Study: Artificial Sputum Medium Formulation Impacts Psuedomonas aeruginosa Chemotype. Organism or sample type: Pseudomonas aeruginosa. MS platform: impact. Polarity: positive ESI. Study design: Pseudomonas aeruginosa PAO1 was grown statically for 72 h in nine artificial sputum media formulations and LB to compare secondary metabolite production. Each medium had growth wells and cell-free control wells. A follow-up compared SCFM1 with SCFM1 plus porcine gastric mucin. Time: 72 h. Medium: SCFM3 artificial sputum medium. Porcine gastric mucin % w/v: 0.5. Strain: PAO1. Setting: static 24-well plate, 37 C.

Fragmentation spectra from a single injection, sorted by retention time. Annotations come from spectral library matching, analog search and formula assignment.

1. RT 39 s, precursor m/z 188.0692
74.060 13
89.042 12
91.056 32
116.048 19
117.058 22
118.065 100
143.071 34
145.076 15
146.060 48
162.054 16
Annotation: The ion is C11H10NO2+.
Annotated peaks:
  117.058 = C8H7N+•
  118.065 = C8H8N+ loss of C3H2O2
  146.060 = C9H8NO+ loss of C2H2O
  162.054 = C9H8NO2+ loss of C2H2

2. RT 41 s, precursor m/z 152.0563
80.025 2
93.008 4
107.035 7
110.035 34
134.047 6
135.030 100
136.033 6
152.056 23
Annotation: The ion is C5H6N5O+.
Annotated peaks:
  107.035 = C4H3N4+ loss of CH3NO
  110.035 = C4H4N3O+ loss of CH2N2
  134.047 = C5H4N5+ loss of H2O
  135.030 = C5H3N4O+ loss of NH3
  152.056 = C5H6N5O+ precursor

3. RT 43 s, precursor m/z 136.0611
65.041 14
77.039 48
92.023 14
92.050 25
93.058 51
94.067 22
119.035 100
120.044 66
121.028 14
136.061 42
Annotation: The ion is C5H6N5+.
Annotated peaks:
  92.023 = C4H2N3+ loss of CH4N2
  119.035 = C5H3N4+ loss of NH3
  120.044 = C5H4N4+•
  136.061 = C5H6N5+ precursor

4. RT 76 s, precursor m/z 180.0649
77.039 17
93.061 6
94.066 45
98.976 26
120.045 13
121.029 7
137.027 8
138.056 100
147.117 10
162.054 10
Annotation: Likely formula C9H9NO3 ([M+H]+, ion C9H10NO3+).
Annotated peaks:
  77.039 = C6H5+ loss of C3H5NO3
  120.045 = C7H6NO+ loss of C2H4O2
  121.029 = C7H5O2+ loss of C2H5NO
  138.056 = C7H8NO2+ loss of C2H2O
  162.054 = C9H8NO2+ loss of H2O

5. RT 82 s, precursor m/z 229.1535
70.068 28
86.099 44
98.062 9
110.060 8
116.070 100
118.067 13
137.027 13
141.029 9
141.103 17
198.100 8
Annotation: Likely formula C11H20N2O3 ([M+H]+, ion C11H21N2O3+). Class: Carboxylic acids and derivatives.
Structure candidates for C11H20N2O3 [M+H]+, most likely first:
  H-Ile-Pro-OH, CCC(C)C(N)C(=O)N1CCCC1C(=O)O, p=14%
  Leucylproline, CC(C)CC(N)C(=O)N1CCCC1C(=O)O, p=12%
  none of these, p=74%
Annotated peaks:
  110.060 = C6H8NO+ loss of C5H13NO2
  116.070 = C5H10NO2+ loss of C6H11NO
  141.103 = C7H13N2O+ loss of C4H8O2

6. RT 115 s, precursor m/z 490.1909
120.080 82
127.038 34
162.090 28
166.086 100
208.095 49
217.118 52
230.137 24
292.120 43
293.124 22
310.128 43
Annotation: Likely formula C21H31NO12 ([M+H]+, ion C21H32NO12+).
Structure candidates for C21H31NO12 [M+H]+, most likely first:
  O=C(O)C(Cc1ccccc1)NCC1(O)OCC(O)C(OC2OC(CO)C(O)C(O)C2O)C1O, p=9%
  O=C(O)C(Cc1ccccc1)NC1OC(CO)C(OC2OC(CO)C(O)C(O)C2O)C(O)C1O, p=3%
  none of these, p=88%
Annotated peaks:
  120.080 = C8H10N+
  127.038 = C6H7O3+
  162.090 = C10H12NO+
  166.086 = C9H12NO2+
  208.095 = C11H14NO3+
  230.137 = C11H20NO4+
  310.128 = C15H20NO6+ loss of C6H12O6

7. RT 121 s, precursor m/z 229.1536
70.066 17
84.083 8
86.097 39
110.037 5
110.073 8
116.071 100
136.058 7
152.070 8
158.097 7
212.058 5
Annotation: Likely formula C11H20N2O3 ([M+H]+, ion C11H21N2O3+).
Structure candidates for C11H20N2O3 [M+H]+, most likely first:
  H-Ile-Pro-OH, CCC(C)C(N)C(=O)N1CCCC1C(=O)O, p=23%
  Leucylproline, CC(C)CC(N)C(=O)N1CCCC1C(=O)O, p=10%
  none of these, p=67%
Annotated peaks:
  70.066 = C4H8N+ loss of C7H13NO3
  86.097 = C5H12N+ loss of C6H9NO3
  116.071 = C5H10NO2+ loss of C6H11NO
  152.070 = C8H10NO2+ loss of C3H11NO
  158.097 = C11H12N+ loss of H9NO3

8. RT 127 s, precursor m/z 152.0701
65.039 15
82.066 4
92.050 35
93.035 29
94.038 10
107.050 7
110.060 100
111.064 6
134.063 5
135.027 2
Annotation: Putatively Acetaminophen (C8H9NO2, [M+H]+): CC(=O)Nc1ccc(O)cc1 The isomer 3-Acetamidophenol (CC(=O)Nc1cccc(O)c1) fits about as well.
Annotated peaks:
  65.039 = C5H5+ loss of C3H5NO2
  82.066 = C5H8N+ loss of C3H2O2
  92.050 = C6H6N+ loss of C2H4O2
  110.060 = C6H8NO+ loss of C2H2O

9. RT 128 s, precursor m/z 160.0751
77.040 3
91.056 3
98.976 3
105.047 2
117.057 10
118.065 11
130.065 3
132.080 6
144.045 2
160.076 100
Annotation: Likely formula C10H9NO ([M+H]+, ion C10H10NO+).
Annotated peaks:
  77.040 = C6H5+ loss of C4H5NO
  117.057 = C8H7N+•
  118.065 = C8H8N+ loss of C2H2O
  130.065 = C9H8N+ loss of CH2O
  132.080 = C9H10N+ loss of CO
  144.045 = C9H6NO+ loss of CH4
  160.076 = C10H10NO+ precursor

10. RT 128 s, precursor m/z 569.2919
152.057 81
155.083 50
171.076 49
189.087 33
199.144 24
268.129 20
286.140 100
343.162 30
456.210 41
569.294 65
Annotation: Likely formula C25H40N6O9 ([M+H]+, ion C25H41N6O9+).
Annotated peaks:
  152.057 = C5H6N5O+
  171.076 = C7H11N2O3+
  199.144 = C10H19N2O2+
  268.129 = C12H18N3O4+
  286.140 = C12H20N3O5+
  569.294 = C25H41N6O9+ precursor

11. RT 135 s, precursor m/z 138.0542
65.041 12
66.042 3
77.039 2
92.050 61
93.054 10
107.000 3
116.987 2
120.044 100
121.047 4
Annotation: [M+H]+, C7H7NO2, c1cccc(N)c1C(=O)O, 2-Aminobenzoic acid [level 2].
Annotated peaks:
  92.050 = C6H6N+ loss of CH2O2
  120.044 = C7H6NO+ loss of H2O

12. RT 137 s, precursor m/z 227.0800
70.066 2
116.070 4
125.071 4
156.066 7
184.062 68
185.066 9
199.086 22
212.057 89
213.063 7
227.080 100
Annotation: Likely formula C13H10N2O2 ([M+H]+, ion C13H11N2O2+).
Structure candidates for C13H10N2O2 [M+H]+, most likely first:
  6-Methoxyphenazin-1-ol, COc1cccc2nc3c(O)cccc3nc12, p=38%
  9-methoxyphenazin-1-ol, COc1cccc2nc3cccc(O)c3nc12, p=5%
  Cn1c2cccc(=O)c-2nc2cccc(O)c21 (in silico), p=3%
  none of these, p=54%
Annotated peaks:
  184.062 = C11H8N2O+•
  199.086 = C12H11N2O+ loss of CO
  212.057 = C12H8N2O2+•
  227.080 = C13H11N2O2+ precursor

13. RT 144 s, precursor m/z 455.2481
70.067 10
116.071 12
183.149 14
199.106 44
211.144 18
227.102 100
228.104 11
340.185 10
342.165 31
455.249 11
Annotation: Likely formula C21H34N4O7 ([M+H]+, ion C21H35N4O7+).
Structure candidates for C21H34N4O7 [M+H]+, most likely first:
  CCC(C)C(N)C(=O)N1CCCC1C(=O)NC(CCC(=O)O)C(=O)N1CCCC1C(=O)O (in silico), p=9%
  CC(C)CC(N)C(=O)N1CCCC1C(=O)NC(CCC(=O)O)C(=O)N1CCCC1C(=O)O (in silico), p=4%
  none of these, p=87%
Annotated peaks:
  116.071 = C5H10NO2+
  183.149 = C10H19N2O+
  199.106 = C9H15N2O3+
  211.144 = C11H19N2O2+
  227.102 = C10H15N2O4+
  340.185 = C16H26N3O5+ loss of C5H9NO2
  342.165 = C15H24N3O6+ loss of C6H11NO
  455.249 = C21H35N4O7+ precursor

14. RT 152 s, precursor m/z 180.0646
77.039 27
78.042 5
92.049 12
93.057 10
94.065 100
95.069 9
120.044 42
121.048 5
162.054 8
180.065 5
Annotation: Likely formula C9H9NO3 ([M+H]+, ion C9H10NO3+). Class: Benzene and substituted derivatives.
Structure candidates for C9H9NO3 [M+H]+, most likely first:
  4-Acetamidobenzoic acid, CC(=O)Nc1ccc(C(=O)O)cc1, p=30%
  3-acetamidobenzoic acid, CC(=O)Nc1cccc(C(=O)O)c1, p=4%
  none of these, p=66%
Annotated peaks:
  77.039 = C6H5+ loss of C3H5NO3
  92.049 = C6H6N+ loss of C3H4O3
  93.057 = C6H7N+•
  94.065 = C6H8N+ loss of C3H2O3
  120.044 = C7H6NO+ loss of C2H4O2
  162.054 = C9H8NO2+ loss of H2O
  180.065 = C9H10NO3+ precursor

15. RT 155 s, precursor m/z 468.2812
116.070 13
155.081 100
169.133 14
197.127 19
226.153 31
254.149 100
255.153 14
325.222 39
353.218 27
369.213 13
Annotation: Likely formula C22H37N5O6 ([M+H]+, ion C22H38N5O6+).
Structure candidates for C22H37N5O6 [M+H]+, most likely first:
  CC(C)C(NC(=O)C1CCCN1C(=O)CN)C(=O)NC(C(=O)N1CCCC1C(=O)O)C(C)C (in silico), p=12%
  CC(C)C(N)C(=O)N1CCCC1C(=O)NCC(=O)NC(C(=O)N1CCCC1C(=O)O)C(C)C, p=9%
  none of these, p=79%
Annotated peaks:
  116.070 = C5H10NO2+
  155.081 = C7H11N2O2+
  169.133 = C9H17N2O+
  226.153 = C11H20N3O2+
  254.149 = C12H20N3O3+
  325.222 = C16H29N4O3+ loss of C6H9NO3
  353.218 = C17H29N4O4+ loss of C5H9NO2
  369.213 = C17H29N4O5+ loss of C5H9NO

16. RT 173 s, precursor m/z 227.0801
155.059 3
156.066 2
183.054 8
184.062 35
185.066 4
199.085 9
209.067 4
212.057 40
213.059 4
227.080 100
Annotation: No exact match. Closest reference: Pyocyanin, Cn1c2cccc(=O)c-2nc2ccccc21 ([M+H]+ 211.0866), shifted by +15.9949 (+O). That gives C13H10N2O2 ([M+H]+). Suggests an extra oxygen (hydroxylated or oxidized form). Treat the relationship as a lead only.
Annotated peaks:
  183.054 = C11H7N2O+ loss of C2H4O
  184.062 = C11H8N2O+•
  199.085 = C12H11N2O+ loss of CO
  212.057 = C12H8N2O2+•
  227.080 = C13H11N2O2+ precursor

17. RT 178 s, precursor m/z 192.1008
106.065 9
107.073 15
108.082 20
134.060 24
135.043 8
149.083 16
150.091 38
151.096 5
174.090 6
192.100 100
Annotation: The ion is C11H14NO2+. Class: Pyridines and derivatives.
Annotated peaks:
  106.065 = C7H8N+ loss of C4H6O2
  107.073 = C7H9N+•
  108.082 = C7H10N+ loss of C4H4O2
  134.060 = C8H8NO+ loss of C3H6O
  135.043 = C8H7O2+ loss of C3H7N
  149.083 = C9H11NO+•
  150.091 = C9H12NO+ loss of C2H2O
  174.090 = C11H12NO+ loss of H2O
  192.100 = C11H14NO2+ precursor

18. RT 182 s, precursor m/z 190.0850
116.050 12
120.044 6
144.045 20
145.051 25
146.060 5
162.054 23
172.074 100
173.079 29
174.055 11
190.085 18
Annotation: Likely formula C11H11NO2 ([M+H]+, ion C11H12NO2+).
Structure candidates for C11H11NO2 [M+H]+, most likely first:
  2-(1-hydroxyethyl)-1H-quinolin-4-one, CC(O)c1cc(=O)c2ccccc2[nH]1, p=6%
  Indole-3-propionic acid, O=C(O)CCc1c[nH]c2ccccc12, p=4%
  none of these, p=90%
Annotated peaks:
  116.050 = C8H6N+ loss of C3H6O2
  120.044 = C7H6NO+ loss of C4H6O
  144.045 = C9H6NO+ loss of C2H6O
  145.051 = C9H7NO+•
  146.060 = C9H8NO+ loss of C2H4O
  162.054 = C9H8NO2+ loss of C2H4
  172.074 = C11H10NO+ loss of H2O
  174.055 = C10H8NO2+ loss of CH4
  190.085 = C11H12NO2+ precursor

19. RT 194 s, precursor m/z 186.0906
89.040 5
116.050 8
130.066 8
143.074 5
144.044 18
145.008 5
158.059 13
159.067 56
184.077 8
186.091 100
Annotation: Likely formula C12H11NO ([M+H]+, ion C12H12NO+).
Annotated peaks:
  116.050 = C8H6N+ loss of C4H6O
  130.066 = C9H8N+ loss of C3H4O
  144.044 = C9H6NO+ loss of C3H6
  158.059 = C10H8NO+ loss of C2H4
  159.067 = C10H9NO+•
  186.091 = C12H12NO+ precursor

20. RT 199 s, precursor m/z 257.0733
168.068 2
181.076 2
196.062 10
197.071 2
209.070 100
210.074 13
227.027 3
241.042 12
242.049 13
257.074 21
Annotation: Likely formula C14H12N2OS ([M+H]+, ion C14H13N2OS+).
Annotated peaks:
  209.070 = C13H9N2O+ loss of CH4S
  241.042 = C13H9N2OS+ loss of CH4
  242.049 = C13H10N2OS+•
  257.074 = C14H13N2OS+ precursor

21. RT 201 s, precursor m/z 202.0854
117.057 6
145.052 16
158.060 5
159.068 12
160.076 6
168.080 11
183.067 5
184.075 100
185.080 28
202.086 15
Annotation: The ion is best explained as C12H12NO2+.
Annotated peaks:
  145.052 = C9H7NO+•
  158.060 = C10H8NO+ loss of C2H4O
  159.068 = C10H9NO+•
  160.076 = C10H10NO+ loss of C2H2O
  184.075 = C12H10NO+ loss of H2O
  202.086 = C12H12NO2+ precursor

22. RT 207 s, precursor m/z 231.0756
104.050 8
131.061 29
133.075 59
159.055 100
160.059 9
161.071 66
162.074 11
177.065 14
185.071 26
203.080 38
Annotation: The ion is C12H11N2O3+.
Annotated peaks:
  104.050 = C7H6N+ loss of C5H5NO3
  131.061 = C8H7N2+ loss of C4H4O3
  133.075 = C8H9N2+ loss of C4H2O3
  159.055 = C9H7N2O+ loss of C3H4O2
  161.071 = C9H9N2O+ loss of C3H2O2
  177.065 = C9H9N2O2+ loss of C3H2O
  185.071 = C11H9N2O+ loss of CH2O2
  203.080 = C11H11N2O2+ loss of CO

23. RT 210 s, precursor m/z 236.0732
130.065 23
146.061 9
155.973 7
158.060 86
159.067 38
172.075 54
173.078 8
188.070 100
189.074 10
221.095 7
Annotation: Likely formula C12H13NO2S ([M+H]+, ion C12H14NO2S+).
Structure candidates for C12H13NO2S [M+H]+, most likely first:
  C[S+]([O-])CCc1cc(=O)c2ccccc2[nH]1 (in silico), p=10%
  none of these, p=90%
Annotated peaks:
  130.065 = C9H8N+ loss of C3H6O2S
  146.061 = C9H8NO+ loss of C3H6OS
  158.060 = C10H8NO+ loss of C2H6OS
  159.067 = C10H9NO+•
  172.075 = C11H10NO+ loss of CH4OS
  188.070 = C11H10NO2+ loss of CH4S

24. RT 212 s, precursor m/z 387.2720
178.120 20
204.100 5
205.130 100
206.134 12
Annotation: The ion is C20H36N4NaO2+.
Annotated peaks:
  178.120 = C9H17NNaO+
  205.130 = C10H18N2NaO+ loss of C10H18N2O

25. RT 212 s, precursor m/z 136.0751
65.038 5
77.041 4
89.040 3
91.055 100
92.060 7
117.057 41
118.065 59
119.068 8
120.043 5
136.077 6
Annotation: The ion is C8H10NO+. Class: Organooxygen compounds.
Annotated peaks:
  65.038 = C5H5+ loss of C3H5NO
  91.055 = C7H7+ loss of CH3NO
  117.057 = C8H7N+•
  118.065 = C8H8N+ loss of H2O
  136.077 = C8H10NO+ precursor

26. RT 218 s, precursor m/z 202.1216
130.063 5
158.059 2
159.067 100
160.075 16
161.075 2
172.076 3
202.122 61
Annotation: The ion is C13H16NO+.
Annotated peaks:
  159.067 = C10H9NO+•
  160.075 = C10H10NO+ loss of C3H6
  202.122 = C13H16NO+ precursor

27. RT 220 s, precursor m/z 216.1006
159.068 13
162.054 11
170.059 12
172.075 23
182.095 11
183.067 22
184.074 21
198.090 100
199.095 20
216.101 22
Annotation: Likely formula C13H13NO2 ([M+H]+, ion C13H14NO2+).
Annotated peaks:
  159.068 = C10H9NO+•
  162.054 = C9H8NO2+ loss of C4H6
  170.059 = C11H8NO+ loss of C2H6O
  172.075 = C11H10NO+ loss of C2H4O
  183.067 = C12H9NO+•
  184.074 = C12H10NO+ loss of CH4O
  198.090 = C13H12NO+ loss of H2O
  216.101 = C13H14NO2+ precursor

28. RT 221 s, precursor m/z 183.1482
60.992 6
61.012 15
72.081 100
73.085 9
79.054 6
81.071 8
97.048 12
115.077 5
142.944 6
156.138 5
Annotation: Likely formula C10H18N2O ([M+H]+, ion C10H19N2O+).
Annotated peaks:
  72.081 = C4H10N+ loss of C6H9NO
  79.054 = C6H7+ loss of C4H12N2O
  156.138 = C9H18NO+ loss of HCN

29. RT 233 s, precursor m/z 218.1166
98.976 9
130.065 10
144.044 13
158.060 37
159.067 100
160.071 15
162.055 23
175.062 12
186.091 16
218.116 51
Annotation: Likely formula C13H15NO2 ([M+H]+, ion C13H16NO2+).
Structure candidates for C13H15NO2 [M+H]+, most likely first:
  2-butyl-1-hydroxyquinolin-4-one, CCCCc1cc(=O)c2ccccc2n1O, p=15%
  CC(C)Cc1cc(=O)c2ccccc2n1O (in silico), p=6%
  none of these, p=79%
Annotated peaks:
  130.065 = C9H8N+ loss of C4H8O2
  144.044 = C9H6NO+ loss of C4H10O
  158.060 = C10H8NO+ loss of C3H8O
  159.067 = C10H9NO+•
  162.055 = C9H8NO2+ loss of C4H8
  175.062 = C10H9NO2+•
  186.091 = C12H12NO+ loss of CH4O
  218.116 = C13H16NO2+ precursor

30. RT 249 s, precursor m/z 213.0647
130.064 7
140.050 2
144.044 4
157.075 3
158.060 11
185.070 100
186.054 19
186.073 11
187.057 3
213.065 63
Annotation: [M+H]+, C12H8N2O2, c1c2nc3ccccc3oc-2cc(=O)c1N, 2-Amino-3H-phenoxazin-3-one [level 2].
Annotated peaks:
  130.064 = C9H8N+ loss of C3HNO2
  140.050 = C10H6N+ loss of C2H3NO2
  144.044 = C9H6NO+ loss of C3H3NO
  157.075 = C10H9N2+ loss of C2O2
  158.060 = C10H8NO+ loss of C2HNO
  185.070 = C11H9N2O+ loss of CO
  186.054 = C11H8NO2+ loss of HCN
  213.065 = C12H9N2O2+ precursor

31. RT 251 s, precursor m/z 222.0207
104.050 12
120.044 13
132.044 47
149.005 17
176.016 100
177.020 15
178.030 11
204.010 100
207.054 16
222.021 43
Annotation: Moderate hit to Aeruginoic acid, O=C(O)c1csc(-c2ccccc2O)n1; C10H7NO3S as [M+H]+. The formula is firmer than the structure.
Annotated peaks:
  104.050 = C7H6N+ loss of C3H2O3S
  132.044 = C8H6NO+ loss of C2H2O2S
  149.005 = C8H5OS+ loss of C2H3NO2
  176.016 = C9H6NOS+ loss of CH2O2
  204.010 = C10H6NO2S+ loss of H2O
  222.021 = C10H8NO3S+ precursor

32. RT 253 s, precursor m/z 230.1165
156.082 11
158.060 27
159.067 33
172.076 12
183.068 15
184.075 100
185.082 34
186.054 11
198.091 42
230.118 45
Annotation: Formula only (level 4): ion C14H16NO2+; adduct uncertain.
Annotated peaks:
  156.082 = C11H10N+ loss of C3H6O2
  158.060 = C10H8NO+ loss of C4H8O
  159.067 = C10H9NO+•
  172.076 = C11H10NO+ loss of C3H6O
  183.068 = C12H9NO+•
  184.075 = C12H10NO+ loss of C2H6O
  185.082 = C12H11NO+•
  186.054 = C11H8NO2+ loss of C3H8
  198.091 = C13H12NO+ loss of CH4O
  230.118 = C14H16NO2+ precursor

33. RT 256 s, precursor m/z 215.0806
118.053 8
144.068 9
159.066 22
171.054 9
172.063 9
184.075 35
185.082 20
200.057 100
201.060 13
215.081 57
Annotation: The ion is best explained as C12H11N2O2+.
Annotated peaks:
  159.066 = C10H9NO+•
  171.054 = C10H7N2O+ loss of C2H4O
  200.057 = C11H8N2O2+•
  215.081 = C12H11N2O2+ precursor

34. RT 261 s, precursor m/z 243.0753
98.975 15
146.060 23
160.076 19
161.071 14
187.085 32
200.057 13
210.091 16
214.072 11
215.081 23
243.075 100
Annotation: Likely formula C13H10N2O3 ([M+H]+, ion C13H11N2O3+).
Structure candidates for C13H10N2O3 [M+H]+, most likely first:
  Cc1cc2c(cc1C)Nc1c(c(=O)c(=O)c1=O)N2, p=14%
  CN1C(=O)Cc2cc(N3C(=O)C=CC3=O)ccc21 (in silico), p=9%
  none of these, p=77%
Annotated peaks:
  146.060 = C9H8NO+ loss of C4H3NO2
  160.076 = C10H10NO+ loss of C3HNO2
  161.071 = C9H9N2O+ loss of C4H2O2
  187.085 = C11H11N2O+ loss of C2O2
  200.057 = C11H8N2O2+•
  214.072 = C12H10N2O2+•
  215.081 = C12H11N2O2+ loss of CO
  243.075 = C13H11N2O3+ precursor

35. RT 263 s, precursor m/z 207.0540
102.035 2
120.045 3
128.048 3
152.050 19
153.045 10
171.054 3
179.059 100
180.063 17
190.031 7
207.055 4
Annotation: The ion is C13H7N2O+.
Annotated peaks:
  152.050 = C11H6N+ loss of C2HNO
  179.059 = C12H7N2+ loss of CO
  207.055 = C13H7N2O+ precursor

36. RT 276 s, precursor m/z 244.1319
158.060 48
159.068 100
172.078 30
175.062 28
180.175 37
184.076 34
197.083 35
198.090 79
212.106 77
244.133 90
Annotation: Level 4: C15H18NO2+.
Annotated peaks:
  158.060 = C10H8NO+ loss of C5H10O
  159.068 = C10H9NO+•
  175.062 = C10H9NO2+•
  184.076 = C12H10NO+ loss of C3H8O
  197.083 = C13H11NO+•
  198.090 = C13H12NO+ loss of C2H6O
  212.106 = C14H14NO+ loss of CH4O
  244.133 = C15H18NO2+ precursor

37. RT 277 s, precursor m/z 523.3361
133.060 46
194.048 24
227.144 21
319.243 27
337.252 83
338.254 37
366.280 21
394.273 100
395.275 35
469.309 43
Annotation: [M+H]+ of C28H46N2O7; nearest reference CC(CCC(=O)NCC(=O)NCC(=O)O)C1CCC2C3C(O)CC4CC(O)CCC4(C)C3CC(O)C12C, or a close isomer.
Annotated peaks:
  133.060 = C4H9N2O3+
  227.144 = C16H19O+
  366.280 = C25H36NO+ loss of C3H11NO6
  394.273 = C26H36NO2+ loss of C2H11NO5

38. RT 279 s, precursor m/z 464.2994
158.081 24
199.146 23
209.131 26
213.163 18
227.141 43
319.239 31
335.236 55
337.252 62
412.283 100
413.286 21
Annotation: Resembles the [M+H-H2O]+ spectrum of glycocholic acid (CC(CCC(=O)NCC(=O)O)C1CCC2C3C(O)CC4CC(O)CCC4(C)C3CC(O)C12C, m/z 448.3057); the precursor differs by +O. Ion formula C26H42NO6+. The link is tentative.
Annotated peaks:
  158.081 = C7H12NO3+
  209.131 = C16H17+
  213.163 = C16H21+
  227.141 = C16H19O+
  319.239 = C24H31+ loss of C2H11NO6
  335.236 = C24H31O+ loss of C2H11NO5
  337.252 = C24H33O+ loss of C2H9NO5
